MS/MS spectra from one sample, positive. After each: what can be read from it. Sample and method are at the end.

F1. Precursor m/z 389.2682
371.2588: 3384 C24H35O3+ (loss of H2O), 354.2497: 2917, 353.2469: 10000 C24H33O2+ (loss of 2 H2O), 341.2472: 1805 C23H33O2+ (loss of CH4O2),
335.2382: 2490 C24H31O+ (loss of 3 H2O), 322.1299: 1743, 239.1798: 1265 C18H23+, 237.1624: 1381,
227.1437: 1357 C16H19O+, 225.1635: 2644 C17H21+, 213.1608: 1349, 211.1477: 2925 C16H19+,
209.1315: 1407 C16H17+, 199.1484: 2126 C15H19+, 198.1276: 1272, 197.1332: 3137 C15H17+,
193.0722: 4207, 185.1325: 1438 C14H17+, 183.1146: 1702, 175.1102: 1321,
171.1147: 1494, 159.1165: 1876 C12H15+, 157.1007: 2803 C12H13+, 147.1179: 1837,
145.1006: 2603 C11H13+, 143.0853: 1707 C11H11+, 135.1172: 1312 C10H15+, 119.0865: 1418 C9H11+
ID: Ion C24H37O4+, likely [M+H]+ of C24H36O4; structure open. Likely class: Steroids and steroid derivatives. Estimated probability 0.94. It comes off at 4.2 min.

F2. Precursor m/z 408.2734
408.2714: 4148 C23H38NO5+ precursor, 389.2631: 734, 371.2566: 770, 363.2702: 1082,
362.2648: 4001, 353.2458: 1135, 320.2555: 1200, 317.2249: 703,
278.1777: 729, 277.2129: 847, 254.1400: 1195, 253.1987: 674,
237.1627: 641, 199.1471: 624, 185.1366: 674, 175.1094: 684,
171.1139: 643, 159.1165: 912 C12H15+, 147.1154: 790, 145.1018: 1287 C11H13+,
139.1107: 2261, 137.0951: 787, 133.1001: 919, 119.0848: 746 C9H11+,
115.0588: 1123, 114.0550: 10000 C5H8NO2+, 105.0682: 799, 95.0864: 1185 C7H11+
ID: Ion formula C23H38NO5+; adduct and structure open. Estimated probability 0.95. It comes off at 4.6 min.

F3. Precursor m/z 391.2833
356.2657: 1605, 355.2627: 10000 C24H35O2+ (loss of 2 H2O), 337.2501: 5688, 319.2403: 1577,
254.2026: 1348 C19H26+•, 227.1789: 1241 C17H23+, 213.1613: 3281, 201.1644: 1674 C15H21+,
199.1481: 3428 C15H19+, 195.1364: 1511, 187.1479: 1219 C14H19+, 185.1321: 2964 C14H17+,
177.1270: 2524 C12H17O+, 173.1320: 3210 C13H17+, 171.1164: 2119 C13H15+, 161.1315: 2732 C12H17+,
160.1201: 1326, 159.1159: 5215 C12H15+, 157.1011: 1760 C12H13+, 147.1154: 3247,
145.1001: 2991, 135.1172: 2712 C10H15+, 133.0999: 3079, 121.0999: 3140,
119.0847: 2576 C9H11+, 109.1006: 1499 C8H13+, 107.0858: 2463 C8H11+, 105.0699: 1595 C8H9+
ID: Ion C24H39O4+, likely [M+H]+ of C24H38O4; structure open. Likely class: Steroids and steroid derivatives. Estimated probability 0.80. It comes off at 4.8 min.
Ranked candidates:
  CC(CCC(=O)O)C1CCC2C3CC(=O)C4CC(O)CCC4(C)C3CCC12C as [M+H]+, p=0.16
  3beta,7beta-Dihydroxychol-5-en-24-oic Acid, CC(CCC(=O)O)C1CCC2C3C(O)C=C4CC(O)CCC4(C)C3CCC12C as [M+H]+, p=0.06
  Muricholic acid, CC(CCC(=O)O)C1CCC2C3C(O)C(O)C4CC(O)CCC4(C)C3CCC12C as [M+H-H2O]+, p=0.04
  12alpha-hydroxy-3-oxo-5beta-cholan-24-oate, CC(CCC(=O)O)C1CCC2C3CCC4CC(=O)CCC4(C)C3CC(O)C12C as [M+H]+, p=0.04
  not listed, p=0.70

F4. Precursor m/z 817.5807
391.2860: 704, 389.2693: 274, 374.2762: 1470, 373.2733: 5972 C24H37O3+,
371.2564: 438, 357.2761: 342, 356.2671: 2153, 355.2620: 10000 C24H35O2+,
353.2452: 508, 341.2449: 331, 338.2524: 289, 337.2518: 1754 C24H33O+,
335.2362: 402 C24H31O+, 245.1521: 280, 241.1923: 461, 227.1785: 345,
195.1381: 290, 181.1180: 272, 175.1458: 349, 173.1322: 352,
161.1297: 368, 159.1149: 743, 147.1127: 337, 143.1190: 287,
136.0742: 612, 129.1029: 598, 120.0805: 598, 110.0714: 468
ID: Ion formula C48H81O10+; adduct and structure open. Likely class: Steroids and steroid derivatives. Estimated probability 1.00. It comes off at 4.8 min.
Ranked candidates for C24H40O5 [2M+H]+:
  cholic acid, CC(CCC(=O)O)C1CCC2C3C(O)CC4CC(O)CCC4(C)C3CC(O)C12C, p=0.30
  not listed, p=0.70

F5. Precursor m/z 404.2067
147.0636: 269, 131.0847: 232, 129.0540: 792 C6H9O3+, 122.0684: 681,
121.0649: 7178 C8H9O+, 119.0493: 468 C8H7O+, 111.0451: 695, 106.0726: 858,
105.0701: 10000 C8H9+, 103.0535: 206, 93.0708: 2013 C7H9+, 91.0557: 657
ID: Ion C22H30NO6+, likely [M+NH4]+ of C22H26O6; structure open. Estimated probability 0.95. It comes off at 5.3 min.
Ranked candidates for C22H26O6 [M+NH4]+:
  Cc1ccc(C2OC3COC(c4ccc(C)cc4)OC3C(C(O)CO)O2)cc1, p=0.47
  Cc1ccc(C2OCC(C(O)C(O)C3COC(c4ccc(C)cc4)O3)O2)cc1, p=0.09
  Cc1ccccc1C1OC2COC(c3ccccc3C)OC2C(C(O)CO)O1, p=0.04
  Cc1ccc(C2OCC(C3OC(c4ccc(C)cc4)OC3C(O)CO)O2)cc1, p=0.03
  not listed, p=0.37

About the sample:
Source: Mus musculus
Acquired on: impact
Sample metadata: health: healthy; method: C18 RP-UHPLC, Bruker Maxis Impact, positive ESI; extract: methanol-water (1:1); material: caecum tissue
Title: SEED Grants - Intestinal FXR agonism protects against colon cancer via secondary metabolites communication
